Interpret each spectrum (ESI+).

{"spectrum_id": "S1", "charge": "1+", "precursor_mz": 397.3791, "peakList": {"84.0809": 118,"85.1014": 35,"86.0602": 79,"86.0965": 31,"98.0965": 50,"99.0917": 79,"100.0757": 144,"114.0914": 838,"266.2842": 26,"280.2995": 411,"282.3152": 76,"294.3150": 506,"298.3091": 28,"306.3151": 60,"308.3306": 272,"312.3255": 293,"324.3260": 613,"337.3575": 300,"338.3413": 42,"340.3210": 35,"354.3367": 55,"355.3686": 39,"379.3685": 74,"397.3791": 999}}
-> Ion formula C24H49N2O2+; adduct and structure open. Eluted at 5.5 min.
Peaks:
m/z 397.3791 C24H49N2O2+ (precursor)
m/z 379.3685 C24H47N2O+ (H2O lost)
m/z 355.3686 C22H47N2O+ (C2H2O lost)
m/z 354.3367 C22H44NO2+ (C2H5N lost)
m/z 340.3210 C21H42NO2+ (C3H7N lost)
m/z 338.3413 C22H44NO+ (C2H5NO lost)
m/z 337.3575 C22H45N2+ (C2H4O2 lost)
m/z 324.3260 C21H42NO+ (C3H7NO lost)
m/z 312.3255 C20H42NO+ (C4H7NO lost)
m/z 308.3306 C21H42N+ (C3H7NO2 lost)
m/z 306.3151 C21H40N+ (C3H9NO2 lost)
m/z 294.3150 C20H40N+
m/z 282.3152 C19H40N+
m/z 280.2995 C19H38N+
m/z 114.0914 C6H12NO+
m/z 100.0757 C5H10NO+
m/z 99.0917 C5H11N2+
m/z 98.0965 C6H12N+
m/z 86.0602 C4H8NO+
m/z 85.1014 C6H13+
m/z 84.0809 C5H10N+

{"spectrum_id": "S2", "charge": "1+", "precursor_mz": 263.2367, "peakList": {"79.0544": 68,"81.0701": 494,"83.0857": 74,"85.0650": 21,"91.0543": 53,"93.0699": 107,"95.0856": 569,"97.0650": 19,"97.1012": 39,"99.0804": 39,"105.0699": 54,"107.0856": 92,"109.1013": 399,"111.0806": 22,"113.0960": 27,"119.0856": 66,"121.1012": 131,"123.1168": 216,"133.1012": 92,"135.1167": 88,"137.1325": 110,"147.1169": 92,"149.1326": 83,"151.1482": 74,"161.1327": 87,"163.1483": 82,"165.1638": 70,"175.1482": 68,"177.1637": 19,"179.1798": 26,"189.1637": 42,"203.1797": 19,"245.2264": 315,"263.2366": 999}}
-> Ion formula C18H31O+; adduct and structure open. Eluted at 5.5 min.
Peaks:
m/z 263.2366 C18H31O+ (precursor)
m/z 245.2264 C18H29+ (H2O lost)
m/z 189.1637 C14H21+ (C4H10O lost)
m/z 179.1798 C13H23+ (C5H8O lost)
m/z 175.1482 C13H19+ (C5H12O lost)
m/z 165.1638 C12H21+ (C6H10O lost)
m/z 163.1483 C12H19+
m/z 161.1327 C12H17+
m/z 151.1482 C11H19+
m/z 149.1326 C11H17+
m/z 147.1169 C11H15+
m/z 137.1325 C10H17+
m/z 135.1167 C10H15+
m/z 133.1012 C10H13+
m/z 123.1168 C9H15+
m/z 121.1012 C9H13+
m/z 119.0856 C9H11+
m/z 113.0960 C7H13O+
m/z 109.1013 C8H13+
m/z 107.0856 C8H11+
m/z 105.0699 C8H9+
m/z 99.0804 C6H11O+
m/z 97.1012 C7H13+
m/z 95.0856 C7H11+
m/z 93.0699 C7H9+
m/z 91.0543 C7H7+
m/z 83.0857 C6H11+
m/z 81.0701 C6H9+
m/z 79.0544 C6H7+

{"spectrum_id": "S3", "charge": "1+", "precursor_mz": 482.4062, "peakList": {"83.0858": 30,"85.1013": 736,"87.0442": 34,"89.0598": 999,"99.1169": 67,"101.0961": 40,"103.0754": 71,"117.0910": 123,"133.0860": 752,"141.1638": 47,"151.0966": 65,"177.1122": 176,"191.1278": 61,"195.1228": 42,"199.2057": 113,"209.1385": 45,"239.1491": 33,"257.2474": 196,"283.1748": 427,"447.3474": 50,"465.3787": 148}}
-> C25H56NO7+; most likely C25H52O7 as [M+NH4]+. No structure assigned. Eluted at 5.6 min.
Peaks:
m/z 465.3787 C25H53O7+ (NH3 lost)
m/z 283.1748 C12H27O7+
m/z 257.2474 C16H33O2+
m/z 209.1385 C9H21O5+
m/z 199.2057 C13H27O+
m/z 195.1228 C8H19O5+
m/z 191.1278 C9H19O4+
m/z 151.0966 C6H15O4+
m/z 141.1638 C10H21+
m/z 117.0910 C6H13O2+
m/z 103.0754 C5H11O2+
m/z 99.1169 C7H15+
m/z 85.1013 C6H13+
Chance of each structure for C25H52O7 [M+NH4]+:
CCCCCCCCCCCCCOCCOCCOCCOCCOCCOCCO, p=30%
CC(C)CCCCCCCCCCOCCOCCOCCOCCOCCOCCO, p=9%
other, p=61%

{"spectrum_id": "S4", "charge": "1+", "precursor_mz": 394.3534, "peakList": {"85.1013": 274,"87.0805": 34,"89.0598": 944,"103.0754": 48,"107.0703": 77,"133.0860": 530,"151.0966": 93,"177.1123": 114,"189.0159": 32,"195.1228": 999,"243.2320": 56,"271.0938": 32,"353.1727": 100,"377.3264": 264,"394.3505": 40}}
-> C21H48NO5+; most likely C21H44O5 as [M+NH4]+. No structure assigned. Likely class: Organooxygen compounds. Eluted at 5.6 min.
Peaks:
m/z 394.3505 C21H48NO5+ (precursor)
m/z 377.3264 C21H45O5+ (NH3 lost)
m/z 195.1228 C8H19O5+
m/z 151.0966 C6H15O4+
m/z 107.0703 C4H11O3+
m/z 103.0754 C5H11O2+
m/z 85.1013 C6H13+
Chance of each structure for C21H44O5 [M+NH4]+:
2-[2-[2-(2-tridecoxyethoxy)ethoxy]ethoxy]ethanol, CCCCCCCCCCCCCOCCOCCOCCOCCO, p=13%
2-[2-[2-(2-tridecan-7-yloxyethoxy)ethoxy]ethoxy]ethanol, CCCCCCC(CCCCCC)OCCOCCOCCOCCO, p=6%
CCCCCCCCCCCC(C)OCCOCCOCCOCCO (in silico), p=4%
other, p=77%

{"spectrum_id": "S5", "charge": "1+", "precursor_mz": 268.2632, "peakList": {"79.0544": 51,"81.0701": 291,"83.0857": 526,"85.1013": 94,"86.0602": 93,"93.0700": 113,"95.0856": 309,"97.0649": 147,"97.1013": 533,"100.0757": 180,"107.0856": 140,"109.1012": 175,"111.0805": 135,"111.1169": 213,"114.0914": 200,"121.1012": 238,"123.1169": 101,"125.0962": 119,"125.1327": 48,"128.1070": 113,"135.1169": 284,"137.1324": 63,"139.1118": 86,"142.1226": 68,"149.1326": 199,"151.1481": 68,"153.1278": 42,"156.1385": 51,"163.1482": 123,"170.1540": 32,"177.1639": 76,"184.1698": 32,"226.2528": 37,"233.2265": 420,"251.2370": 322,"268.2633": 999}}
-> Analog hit: FA 18:1 amide | [M+H]+ | delta -14.0157 | -CH2. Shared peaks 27, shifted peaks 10. So [M+H]+ of C17H33NO. Reads as one CH2 fewer (demethylated form or lower homolog). Treat the relationship as a lead only. Eluted at 5.6 min.
Peaks:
m/z 268.2633 C17H34NO+ (precursor)
m/z 251.2370 C17H31O+ (NH3 lost)
m/z 233.2265 C17H29+ (H2O + NH3 lost)
m/z 226.2528 C15H32N+ (C2H2O lost)
m/z 156.1385 C9H18NO+
m/z 153.1278 C10H17O+
m/z 151.1481 C11H19+
m/z 142.1226 C8H16NO+
m/z 139.1118 C9H15O+
m/z 137.1324 C10H17+
m/z 135.1169 C10H15+
m/z 128.1070 C7H14NO+
m/z 125.1327 C9H17+
m/z 125.0962 C8H13O+
m/z 123.1169 C9H15+
m/z 121.1012 C9H13+
m/z 114.0914 C6H12NO+
m/z 111.1169 C8H15+
m/z 111.0805 C7H11O+
m/z 109.1012 C8H13+
m/z 107.0856 C8H11+
m/z 100.0757 C5H10NO+
m/z 97.1013 C7H13+
m/z 97.0649 C6H9O+
m/z 95.0856 C7H11+
m/z 93.0700 C7H9+
m/z 86.0602 C4H8NO+
m/z 85.1013 C6H13+
m/z 83.0857 C6H11+
m/z 81.0701 C6H9+
m/z 79.0544 C6H7+

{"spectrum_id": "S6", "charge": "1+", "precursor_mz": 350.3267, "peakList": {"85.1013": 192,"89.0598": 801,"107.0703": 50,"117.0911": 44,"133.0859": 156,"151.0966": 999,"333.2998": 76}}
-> C19H44NO4+; most likely C19H40O4 as [M+NH4]+. No structure assigned. Likely class: Organooxygen compounds. Eluted at 5.6 min.
Peaks:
m/z 333.2998 C19H41O4+ (NH3 lost)
m/z 151.0966 C6H15O4+
m/z 117.0911 C6H13O2+
m/z 107.0703 C4H11O3+
m/z 85.1013 C6H13+
Chance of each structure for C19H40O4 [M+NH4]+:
2-[2-(2-tridecoxyethoxy)ethoxy]ethanol, CCCCCCCCCCCCCOCCOCCOCCO, p=50%
2-[2-(2-tridecan-2-yloxyethoxy)ethoxy]ethanol, CCCCCCCCCCCC(C)OCCOCCOCCO, p=9%
other, p=41%

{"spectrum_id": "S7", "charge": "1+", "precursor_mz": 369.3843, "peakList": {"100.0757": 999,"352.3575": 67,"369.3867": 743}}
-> C23H49N2O+; most likely C23H48N2O as [M+H]+. No structure assigned. Eluted at 5.6 min.
Peaks:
m/z 369.3867 C23H49N2O+ (precursor)
m/z 352.3575 C23H46NO+ (NH3 lost)
m/z 100.0757 C5H10NO+
Chance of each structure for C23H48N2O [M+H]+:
CCCCCCCCCCCCCCCCCCNCCCNC(C)=O (in silico), p=15%
other, p=85%

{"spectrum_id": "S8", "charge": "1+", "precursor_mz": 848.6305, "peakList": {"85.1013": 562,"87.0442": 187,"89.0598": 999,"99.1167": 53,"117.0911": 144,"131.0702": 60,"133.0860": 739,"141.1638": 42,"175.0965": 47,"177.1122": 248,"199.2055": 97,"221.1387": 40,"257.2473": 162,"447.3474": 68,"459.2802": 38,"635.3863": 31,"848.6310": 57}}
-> C42H90NO15+; most likely C42H86O15 as [M+NH4]+. No structure assigned. Likely class: Organooxygen compounds. Eluted at 5.6 min.
Peaks:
m/z 848.6310 C42H90NO15+ (precursor)
m/z 447.3474 C28H47O4+
m/z 257.2473 C16H33O2+
m/z 199.2055 C13H27O+
m/z 177.1122 C8H17O4+
m/z 175.0965 C8H15O4+
m/z 141.1638 C10H21+
m/z 133.0860 C6H13O3+
m/z 131.0702 C6H11O3+
m/z 117.0911 C6H13O2+
m/z 99.1167 C7H15+
m/z 89.0598 C4H9O2+
m/z 87.0442 C4H7O2+
m/z 85.1013 C6H13+
Chance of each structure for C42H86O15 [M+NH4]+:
CCCCCCCCCCOCC(C)OCC(C)OCC(C)OCC(C)OCCOCCOCCOCCOCCOCCOCCOCCOCCOCCO (in silico), p=22%
other, p=78%

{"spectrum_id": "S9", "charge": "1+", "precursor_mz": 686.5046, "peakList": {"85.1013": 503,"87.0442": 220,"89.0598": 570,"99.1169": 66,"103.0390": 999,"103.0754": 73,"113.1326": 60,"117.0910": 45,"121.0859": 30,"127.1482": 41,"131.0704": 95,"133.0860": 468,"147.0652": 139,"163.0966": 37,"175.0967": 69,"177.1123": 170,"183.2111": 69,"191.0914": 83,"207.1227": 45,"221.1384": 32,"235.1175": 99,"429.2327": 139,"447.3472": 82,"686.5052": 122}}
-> C34H72NO12+; most likely C34H68O12 as [M+NH4]+. No structure assigned. Eluted at 5.6 min.
Peaks:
m/z 686.5052 C34H72NO12+ (precursor)
m/z 429.2327 C18H37O11+
m/z 235.1175 C10H19O6+
m/z 207.1227 C9H19O5+
m/z 191.0914 C8H15O5+
m/z 183.2111 C13H27+
m/z 177.1123 C8H17O4+
m/z 175.0967 C8H15O4+
m/z 147.0652 C6H11O4+
m/z 133.0860 C6H13O3+
m/z 131.0704 C6H11O3+
m/z 127.1482 C9H19+
m/z 117.0910 C6H13O2+
m/z 113.1326 C8H17+
m/z 103.0754 C5H11O2+
m/z 103.0390 C4H7O3+
m/z 99.1169 C7H15+
m/z 89.0598 C4H9O2+
m/z 87.0442 C4H7O2+
m/z 85.1013 C6H13+
Chance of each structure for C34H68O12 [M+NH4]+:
CCCCCCCCCCCCCCOCCOCCOCCOCCOCCOCCOCCOCCOCCOCC(=O)O, p=43%
other, p=57%

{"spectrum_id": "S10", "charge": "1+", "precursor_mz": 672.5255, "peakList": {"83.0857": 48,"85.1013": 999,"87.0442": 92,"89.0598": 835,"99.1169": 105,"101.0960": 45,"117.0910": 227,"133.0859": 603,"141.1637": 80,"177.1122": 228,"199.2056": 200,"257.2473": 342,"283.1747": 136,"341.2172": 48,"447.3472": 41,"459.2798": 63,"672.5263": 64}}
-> C34H74NO11+; most likely C34H70O11 as [M+NH4]+. No structure assigned. Likely class: Organooxygen compounds. Eluted at 5.7 min.
Peaks:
m/z 672.5263 C34H74NO11+ (precursor)
m/z 459.2798 C20H43O11+
m/z 341.2172 C15H33O8+
m/z 283.1747 C12H27O7+
m/z 257.2473 C16H33O2+
m/z 199.2056 C13H27O+
m/z 177.1122 C8H17O4+
m/z 141.1637 C10H21+
m/z 133.0859 C6H13O3+
m/z 117.0910 C6H13O2+
m/z 101.0960 C6H13O+
m/z 99.1169 C7H15+
m/z 89.0598 C4H9O2+
m/z 87.0442 C4H7O2+
m/z 85.1013 C6H13+
m/z 83.0857 C6H11+

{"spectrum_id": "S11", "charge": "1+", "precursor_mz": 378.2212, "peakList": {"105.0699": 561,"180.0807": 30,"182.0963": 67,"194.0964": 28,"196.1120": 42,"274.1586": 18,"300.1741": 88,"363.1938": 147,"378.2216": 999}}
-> C28H28N+; most likely C28H27N as [M+H]+. No structure assigned. Eluted at 5.7 min.
Peaks:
m/z 378.2216 C28H28N+ (precursor)
m/z 300.1741 C22H22N+ (C6H6 lost)
m/z 196.1120 C14H14N+
m/z 194.0964 C14H12N+
m/z 182.0963 C13H12N+
m/z 180.0807 C13H10N+
m/z 105.0699 C8H9+
Chance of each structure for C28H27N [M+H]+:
4-(1-phenylethyl)-N-[4-(1-phenylethyl)phenyl]aniline, CC(c1ccccc1)c1ccc(Nc2ccc(C(C)c3ccccc3)cc2)cc1, p=30%
2-(1-phenylethyl)-N-[2-(1-phenylethyl)phenyl]aniline, CC(c1ccccc1)c1ccccc1Nc1ccccc1C(C)c1ccccc1, p=11%
3-(1-phenylethyl)-N-[3-(1-phenylethyl)phenyl]aniline, CC(c1ccccc1)c1cccc(Nc2cccc(C(C)c3ccccc3)c2)c1, p=6%
other, p=53%

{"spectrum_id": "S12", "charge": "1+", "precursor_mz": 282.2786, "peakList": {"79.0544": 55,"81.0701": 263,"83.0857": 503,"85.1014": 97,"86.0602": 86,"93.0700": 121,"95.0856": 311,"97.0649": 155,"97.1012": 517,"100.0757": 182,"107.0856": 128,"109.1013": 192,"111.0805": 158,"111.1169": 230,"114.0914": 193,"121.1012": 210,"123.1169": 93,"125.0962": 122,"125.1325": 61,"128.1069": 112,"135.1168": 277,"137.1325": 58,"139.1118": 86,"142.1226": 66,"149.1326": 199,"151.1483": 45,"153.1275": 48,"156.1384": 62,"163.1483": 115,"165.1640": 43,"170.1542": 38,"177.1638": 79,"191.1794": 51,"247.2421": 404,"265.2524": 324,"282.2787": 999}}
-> Ion formula C18H36NO+; adduct and structure open. Likely class: Fatty Acyls. Eluted at 5.7 min.
Peaks:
m/z 282.2787 C18H36NO+ (precursor)
m/z 265.2524 C18H33O+ (NH3 lost)
m/z 247.2421 C18H31+ (H2O + NH3 lost)
m/z 170.1542 C10H20NO+
m/z 165.1640 C12H21+
m/z 156.1384 C9H18NO+
m/z 153.1275 C10H17O+
m/z 151.1483 C11H19+
m/z 149.1326 C11H17+
m/z 142.1226 C8H16NO+
m/z 139.1118 C9H15O+
m/z 137.1325 C10H17+
m/z 135.1168 C10H15+
m/z 128.1069 C7H14NO+
m/z 125.1325 C9H17+
m/z 125.0962 C8H13O+
m/z 123.1169 C9H15+
m/z 121.1012 C9H13+
m/z 114.0914 C6H12NO+
m/z 111.1169 C8H15+
m/z 111.0805 C7H11O+
m/z 109.1013 C8H13+
m/z 107.0856 C8H11+
m/z 100.0757 C5H10NO+
m/z 97.1012 C7H13+
m/z 97.0649 C6H9O+
m/z 95.0856 C7H11+
m/z 93.0700 C7H9+
m/z 86.0602 C4H8NO+
m/z 85.1014 C6H13+
m/z 83.0857 C6H11+
m/z 81.0701 C6H9+
m/z 79.0544 C6H7+

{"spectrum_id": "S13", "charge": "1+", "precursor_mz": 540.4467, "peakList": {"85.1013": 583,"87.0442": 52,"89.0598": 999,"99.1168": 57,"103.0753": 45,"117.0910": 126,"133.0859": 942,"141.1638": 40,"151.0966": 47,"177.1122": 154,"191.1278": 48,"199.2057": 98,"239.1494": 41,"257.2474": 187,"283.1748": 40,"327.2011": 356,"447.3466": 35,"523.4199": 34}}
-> C28H62NO8+; most likely C28H58O8 as [M+NH4]+. No structure assigned. Eluted at 5.7 min.
Peaks:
m/z 327.2011 C14H31O8+
m/z 257.2474 C16H33O2+
m/z 239.1494 C10H23O6+
m/z 199.2057 C13H27O+
m/z 191.1278 C9H19O4+
m/z 151.0966 C6H15O4+
m/z 117.0910 C6H13O2+
m/z 103.0753 C5H11O2+
m/z 99.1168 C7H15+
m/z 87.0442 C4H7O2+
m/z 85.1013 C6H13+
Chance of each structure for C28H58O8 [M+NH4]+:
CCCCCCCCCCCCCCOCCOCCOCCOCCOCCOCCOCCO, p=52%
other, p=48%

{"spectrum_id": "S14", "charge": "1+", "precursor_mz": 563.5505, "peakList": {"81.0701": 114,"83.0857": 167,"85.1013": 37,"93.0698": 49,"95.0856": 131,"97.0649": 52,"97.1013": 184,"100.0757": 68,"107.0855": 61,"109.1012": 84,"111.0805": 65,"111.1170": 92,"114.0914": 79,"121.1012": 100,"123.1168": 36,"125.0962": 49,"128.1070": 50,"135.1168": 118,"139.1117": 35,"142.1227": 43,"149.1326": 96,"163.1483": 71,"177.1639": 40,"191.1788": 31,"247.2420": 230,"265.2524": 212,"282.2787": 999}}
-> Ion formula C36H71N2O2+; adduct and structure open. Eluted at 5.7 min.
Peaks:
m/z 282.2787 C18H36NO+
m/z 265.2524 C18H33O+
m/z 247.2420 C18H31+
m/z 163.1483 C12H19+
m/z 149.1326 C11H17+
m/z 142.1227 C8H16NO+
m/z 135.1168 C10H15+
m/z 128.1070 C7H14NO+
m/z 125.0962 C8H13O+
m/z 121.1012 C9H13+
m/z 114.0914 C6H12NO+
m/z 111.1170 C8H15+
m/z 111.0805 C7H11O+
m/z 109.1012 C8H13+
m/z 107.0855 C8H11+
m/z 100.0757 C5H10NO+
m/z 97.1013 C7H13+
m/z 97.0649 C6H9O+
m/z 95.0856 C7H11+
m/z 93.0698 C7H9+
m/z 83.0857 C6H11+
m/z 81.0701 C6H9+

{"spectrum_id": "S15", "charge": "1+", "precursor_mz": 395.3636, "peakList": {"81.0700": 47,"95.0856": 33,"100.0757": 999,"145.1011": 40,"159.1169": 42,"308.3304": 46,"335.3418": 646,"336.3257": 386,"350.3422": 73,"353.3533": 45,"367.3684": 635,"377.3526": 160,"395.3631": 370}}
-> Ion formula C24H47N2O2+; adduct and structure open. Eluted at 5.7 min.
Peaks:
m/z 395.3631 C24H47N2O2+ (precursor)
m/z 377.3526 C24H45N2O+ (H2O lost)
m/z 367.3684 C23H47N2O+ (CO lost)
m/z 353.3533 C22H45N2O+ (C2H2O lost)
m/z 350.3422 C23H44NO+ (CH3NO lost)
m/z 336.3257 C22H42NO+ (C2H5NO lost)
m/z 335.3418 C22H43N2+ (C2H4O2 lost)
m/z 308.3304 C21H42N+ (C3H5NO2 lost)
m/z 159.1169 C12H15+
m/z 145.1011 C11H13+
m/z 100.0757 C5H10NO+
m/z 81.0700 C6H9+

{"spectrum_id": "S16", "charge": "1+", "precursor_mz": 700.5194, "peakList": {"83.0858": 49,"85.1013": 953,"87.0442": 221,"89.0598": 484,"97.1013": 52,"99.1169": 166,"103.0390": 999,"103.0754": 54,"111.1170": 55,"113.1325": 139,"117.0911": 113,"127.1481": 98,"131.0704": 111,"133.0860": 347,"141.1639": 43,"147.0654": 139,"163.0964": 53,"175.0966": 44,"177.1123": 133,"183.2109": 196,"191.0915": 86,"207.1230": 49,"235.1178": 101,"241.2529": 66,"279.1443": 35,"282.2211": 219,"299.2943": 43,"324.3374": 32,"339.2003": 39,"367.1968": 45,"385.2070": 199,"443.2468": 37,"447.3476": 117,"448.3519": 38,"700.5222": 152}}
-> Ion formula C35H74NO12+; adduct and structure open. Eluted at 5.7 min.
Peaks:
m/z 700.5222 C35H74NO12+ (precursor)
m/z 385.2070 C16H33O10+
m/z 367.1968 C16H31O9+
m/z 299.2943 C19H39O2+
m/z 282.2211 C20H28N+
m/z 241.2529 C16H33O+
m/z 235.1178 C10H19O6+
m/z 207.1230 C9H19O5+
m/z 191.0915 C8H15O5+
m/z 183.2109 C13H27+
m/z 177.1123 C8H17O4+
m/z 175.0966 C8H15O4+
m/z 163.0964 C7H15O4+
m/z 147.0654 C6H11O4+
m/z 141.1639 C10H21+
m/z 133.0860 C6H13O3+
m/z 131.0704 C6H11O3+
m/z 127.1481 C9H19+
m/z 117.0911 C6H13O2+
m/z 113.1325 C8H17+
m/z 111.1170 C8H15+
m/z 103.0754 C5H11O2+
m/z 103.0390 C4H7O3+
m/z 99.1169 C7H15+
m/z 97.1013 C7H13+
m/z 89.0598 C4H9O2+
m/z 87.0442 C4H7O2+
m/z 85.1013 C6H13+
m/z 83.0858 C6H11+

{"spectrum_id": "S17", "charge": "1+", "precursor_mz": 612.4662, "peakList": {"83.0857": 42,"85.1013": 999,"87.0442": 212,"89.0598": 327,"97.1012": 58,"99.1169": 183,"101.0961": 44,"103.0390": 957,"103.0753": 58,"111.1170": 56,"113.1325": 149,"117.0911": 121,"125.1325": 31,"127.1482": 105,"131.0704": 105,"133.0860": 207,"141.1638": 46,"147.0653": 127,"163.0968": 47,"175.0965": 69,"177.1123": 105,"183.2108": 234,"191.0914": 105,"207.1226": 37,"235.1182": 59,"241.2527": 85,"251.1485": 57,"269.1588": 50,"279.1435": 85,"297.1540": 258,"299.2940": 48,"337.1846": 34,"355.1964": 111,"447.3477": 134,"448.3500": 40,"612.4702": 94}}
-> C31H66NO10+; most likely C31H62O10 as [M+NH4]+. No structure assigned. Eluted at 5.7 min.
Peaks:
m/z 612.4702 C31H66NO10+ (precursor)
m/z 355.1964 C15H31O9+
m/z 299.2940 C19H39O2+
m/z 297.1540 C12H25O8+
m/z 279.1435 C12H23O7+
m/z 269.1588 C11H25O7+
m/z 251.1485 C11H23O6+
m/z 241.2527 C16H33O+
m/z 235.1182 C10H19O6+
m/z 191.0914 C8H15O5+
m/z 183.2108 C13H27+
m/z 177.1123 C8H17O4+
m/z 175.0965 C8H15O4+
m/z 163.0968 C7H15O4+
m/z 147.0653 C6H11O4+
m/z 141.1638 C10H21+
m/z 133.0860 C6H13O3+
m/z 131.0704 C6H11O3+
m/z 127.1482 C9H19+
m/z 117.0911 C6H13O2+
m/z 113.1325 C8H17+
m/z 111.1170 C8H15+
m/z 103.0753 C5H11O2+
m/z 103.0390 C4H7O3+
m/z 101.0961 C6H13O+
m/z 99.1169 C7H15+
m/z 97.1012 C7H13+
m/z 89.0598 C4H9O2+
m/z 87.0442 C4H7O2+
m/z 85.1013 C6H13+
m/z 83.0857 C6H11+

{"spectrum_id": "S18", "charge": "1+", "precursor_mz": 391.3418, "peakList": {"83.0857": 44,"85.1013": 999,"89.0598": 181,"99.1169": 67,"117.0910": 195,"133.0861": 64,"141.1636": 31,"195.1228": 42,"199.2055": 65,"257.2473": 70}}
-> C22H47O5+; most likely C22H46O5 as [M+H]+. No structure assigned. Eluted at 5.7 min.
Peaks:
m/z 257.2473 C16H33O2+
m/z 199.2055 C13H27O+
m/z 195.1228 C8H19O5+
m/z 117.0910 C6H13O2+
m/z 99.1169 C7H15+
m/z 85.1013 C6H13+
m/z 83.0857 C6H11+
Chance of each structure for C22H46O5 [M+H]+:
CCCCCCCCCCOCC(C)OCC(C)OCC(C)OCC(C)O, p=43%
2-[2-[2-(2-tetradecoxyethoxy)ethoxy]ethoxy]ethanol, CCCCCCCCCCCCCCOCCOCCOCCOCCO, p=18%
2-[2-[2-(2-decoxypropoxy)propoxy]propoxy]propan-1-ol, CCCCCCCCCCOC(C)COC(C)COC(C)COC(C)CO, p=7%
1-[2-[2-[2-(2-butoxyethoxy)ethoxy]ethoxy]ethoxy]decane, CCCCCCCCCCOCCOCCOCCOCCOCCCC, p=5%
other, p=27%

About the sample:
Organism or sample type: Amycolatopsis
Acquired on: Q-Exactive
Study design: Non-targeted MS/MS profiling of extracts from Amycolatopsis cell cultures, with blank runs included.
Preparation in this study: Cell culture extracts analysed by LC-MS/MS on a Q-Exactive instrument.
Method: Q-Exactive LC-MS/MS
Material: cell culture extract
Title: Amycolatopsis Extracts
Keywords: Amycolatopsis, LC-MS/MS, extracts
Accession: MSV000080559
